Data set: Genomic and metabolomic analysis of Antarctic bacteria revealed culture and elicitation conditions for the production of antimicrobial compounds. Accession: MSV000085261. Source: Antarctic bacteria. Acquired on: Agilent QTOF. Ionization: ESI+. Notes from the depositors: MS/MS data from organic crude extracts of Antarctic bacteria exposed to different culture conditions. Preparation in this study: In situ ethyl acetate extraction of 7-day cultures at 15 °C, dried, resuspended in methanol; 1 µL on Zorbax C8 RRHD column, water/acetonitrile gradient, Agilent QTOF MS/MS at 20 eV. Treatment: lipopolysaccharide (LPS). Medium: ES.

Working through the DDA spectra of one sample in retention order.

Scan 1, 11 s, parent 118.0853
64.9237,3.14  60.9880,32.69  58.0644,100.00[C3H8N+ (C2H4O2 lost)]  55.9363,24.66
Result: Composition C5H12NO2+; not identified further. Class: Carboxylic acids and derivatives.

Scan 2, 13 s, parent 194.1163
89.0369,10.35[C7H5+]  79.0557,22.89  77.0374,52.20[C6H5+]  70.0268,9.57  68.0446,11.07  64.0241,4.81  63.0222,50.44[C5H3+]  60.9876,10.46  58.0676,31.01  55.0161,24.30[C3H3O+]
53.0385,4.90[C4H5+]  51.0234,100.00[C4H3+]
Result: Tentative composition C11H16NO2+.

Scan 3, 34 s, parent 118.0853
72.9353,22.16  58.0641,100.00[C3H8N+ (C2H4O2 lost)]  56.9617,27.20  56.0510,43.41  50.0142,27.20
Result: Composition C5H12NO2+; not identified further.

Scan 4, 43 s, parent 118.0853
71.9318,7.18  60.9845,17.44  58.0634,100.00[C3H8N+ (C2H4O2 lost)]  55.9347,21.18
Result: Composition C5H12NO2+; not identified further. Class: Carboxylic acids and derivatives.

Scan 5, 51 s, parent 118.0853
72.9353,9.59  60.9851,25.98  58.0652,100.00[C3H8N+ (C2H4O2 lost)]  55.9339,39.33
Result: Composition C5H12NO2+; not identified further. Class: Carboxylic acids and derivatives.

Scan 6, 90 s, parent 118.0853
65.0393,16.15[C5H5+ (2 H2O + NH3 lost)]  64.9292,6.81  63.0231,28.64  62.0173,20.59  59.9280,3.96  59.0692,9.09  58.0647,100.00[C3H8N+ (C2H4O2 lost)]  57.0564,13.64  56.0484,14.84[C3H6N+ (C2H6O2 lost)]  51.0219,47.19[C4H3+ (CH9NO2 lost)]
50.0140,21.84
Result: Composition C5H12NO2+; not identified further.

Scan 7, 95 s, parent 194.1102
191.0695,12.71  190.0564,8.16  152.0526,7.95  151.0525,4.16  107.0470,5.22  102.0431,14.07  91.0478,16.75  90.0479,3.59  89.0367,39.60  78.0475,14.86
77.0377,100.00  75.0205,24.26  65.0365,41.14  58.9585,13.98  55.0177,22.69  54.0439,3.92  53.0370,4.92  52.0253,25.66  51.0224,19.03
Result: Unknown.

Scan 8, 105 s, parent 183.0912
154.0609,11.36  140.0570,30.00  140.0472,28.78  139.0544,27.37[C11H7+ (CH4N2 lost)]  137.0362,13.59  128.0533,28.64  127.0515,20.51  114.0426,23.16  113.0373,29.64[C9H5+ (C3H6N2 lost)]  102.0448,34.77
101.0378,14.99[C8H5+ (C4H6N2 lost)]  89.0378,48.44[C7H5+ (C5H6N2 lost)]  88.0300,16.27  87.0232,30.54  78.0409,14.94  77.0372,82.42[C6H5+]  75.0207,21.66  65.0410,28.76  63.0221,100.00[C5H3+]  62.0131,19.01
52.0279,18.30  51.0229,58.06[C4H3+]
Result: Likely formula C12H10N2 ([M+H]+, ion C12H11N2+).
Possible structures for C12H10N2 [M+H]+ (probability): 5,10-dihydrophenazine, c1ccc2c(c1)Nc1ccccc1N2: 0.07; 9H-carbazol-3-amine, Nc1ccc2[nH]c3ccccc3c2c1: 0.05; not listed: 0.88
